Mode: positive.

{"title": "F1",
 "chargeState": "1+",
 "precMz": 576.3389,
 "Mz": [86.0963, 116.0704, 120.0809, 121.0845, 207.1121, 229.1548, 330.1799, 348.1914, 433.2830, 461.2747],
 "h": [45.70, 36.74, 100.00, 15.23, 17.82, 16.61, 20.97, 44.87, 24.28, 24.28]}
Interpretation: C29H46N5O7+; most likely C29H45N5O7 as [M+H]+. No structure assigned. Likely class: Polypeptides. Confidence 0.95. Retention 2.8 min.
Ranked candidates for C29H45N5O7 [M+H]+: CCC(C)C(NC(=O)C(CC(C)C)NC(=O)C(CO)NC(=O)C(N)Cc1ccccc1)C(=O)N1CCCC1C(=O)O (in silico) (0.06); CCC(C)C(NC(=O)C(N)Cc1ccccc1)C(=O)NC(CO)C(=O)NC(C(=O)N1CCCC1C(=O)O)C(C)CC (in silico) (0.04); not listed (0.90)
Fragment ions: 86.0963: C5H12N+; 116.0704: C5H10NO2+; 207.1121: C11H15N2O2+; 229.1548: C11H21N2O3+; 330.1799: C18H24N3O3+; 348.1914: C18H26N3O4+; 461.2747: C24H37N4O5+

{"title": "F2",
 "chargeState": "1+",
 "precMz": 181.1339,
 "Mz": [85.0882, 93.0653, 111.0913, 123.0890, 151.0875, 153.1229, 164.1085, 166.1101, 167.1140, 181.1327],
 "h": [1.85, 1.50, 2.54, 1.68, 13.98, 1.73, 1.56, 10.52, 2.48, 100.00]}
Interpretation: C10H17N2O+; most likely C10H16N2O as [M+H]+. No structure assigned. Confidence 0.93. Retention 2.9 min.
Ranked candidates for C10H16N2O [M+H]+: 5-sec-Butyl-3-methoxy-2-methylpyrazine, CCC(C)c1cnc(C)c(OC)n1 (0.08); 5-Isobutyl-3-methoxy-2-methylpyrazine, COc1nc(CC(C)C)cnc1C (0.05); 2-methoxy-5,6-dimethyl-3-propan-2-ylpyrazine, COc1nc(C)c(C)nc1C(C)C (0.03); not listed (0.84)
Fragment ions: 111.0913: C6H11N2+ (C4H6O lost); 151.0875: C8H11N2O+ (C2H6 lost); 166.1101: C9H14N2O+•; 181.1327: C10H17N2O+ (precursor)

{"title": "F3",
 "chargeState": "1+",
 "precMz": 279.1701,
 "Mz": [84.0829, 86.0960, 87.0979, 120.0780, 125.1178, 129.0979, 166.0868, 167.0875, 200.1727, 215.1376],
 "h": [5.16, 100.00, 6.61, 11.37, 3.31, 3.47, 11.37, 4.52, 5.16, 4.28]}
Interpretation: C15H23N2O3+; most likely C15H22N2O3 as [M+H]+. No structure assigned. Likely class: Carboxylic acids and derivatives. Confidence 0.97. Retention 2.4 min.
Ranked candidates for C15H22N2O3 [M+H]+: H-Leu-Phe-OH, CC(C)CC(N)C(=O)NC(Cc1ccccc1)C(=O)O (0.14); H-Ile-Phe, CCC(C)C(N)C(=O)NC(Cc1ccccc1)C(=O)O (0.10); not listed (0.76)
Fragment ions: 86.0960: C5H12N+; 166.0868: C9H12NO2+; 215.1376: C10H19N2O3+ (C5H4 lost)

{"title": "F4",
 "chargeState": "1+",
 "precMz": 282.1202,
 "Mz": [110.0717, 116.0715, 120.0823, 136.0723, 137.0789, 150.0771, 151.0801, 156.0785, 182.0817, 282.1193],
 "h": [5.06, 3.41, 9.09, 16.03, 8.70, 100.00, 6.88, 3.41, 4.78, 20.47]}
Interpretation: Composition C11H16N5O4+; not identified further. Confidence 1.00. Retention 0.5 min.
Fragment ions: 110.0717: C5H8N3+; 136.0723: C3H10N3O3+; 150.0771: C6H8N5+; 182.0817: C9H12NO3+; 282.1193: C11H16N5O4+ (precursor)

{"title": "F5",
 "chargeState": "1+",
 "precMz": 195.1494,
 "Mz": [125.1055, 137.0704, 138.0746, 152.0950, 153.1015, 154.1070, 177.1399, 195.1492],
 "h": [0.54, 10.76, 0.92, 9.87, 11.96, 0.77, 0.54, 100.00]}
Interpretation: Composition C11H19N2O+; not identified further. Confidence 1.00. Retention 2.9 min.
Fragment ions: 137.0704: C7H9N2O+ (C4H10 lost); 152.0950: C8H12N2O+•; 153.1015: C8H13N2O+ (C3H6 lost); 195.1492: C11H19N2O+ (precursor)

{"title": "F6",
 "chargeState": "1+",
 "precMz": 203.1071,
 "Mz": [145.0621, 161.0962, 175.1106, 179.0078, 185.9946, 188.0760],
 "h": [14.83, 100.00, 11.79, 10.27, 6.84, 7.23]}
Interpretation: C13H15O2+; most likely C13H14O2 as [M+H]+. No structure assigned. Confidence 0.95. Retention 4.8 min.
Ranked candidates for C13H14O2 [M+H]+: octadecanoyl-[ACP], C=C(C)C1Cc2cc(C(C)=O)ccc2O1 (0.30); CC(=O)c1ccc2c(c1)C=CC(C)(C)O2 (0.04); not listed (0.66)
Fragment ions: 161.0962: C11H13O+ (C2H2O lost); 175.1106: C12H15O+ (CO lost)

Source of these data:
Source given for the study: Homo sapiens
Acquired on: maXis
Sample metadata: material: culture supernatant; medium: reinforced clostridial medium; extract: SPE, 100% methanol elution; setting: anaerobic; method: C18 reverse phase, positive ESI, maXis Impact HD; strain: Prevotella nigrescens F0103
Study: HMP cultures full set
Accession: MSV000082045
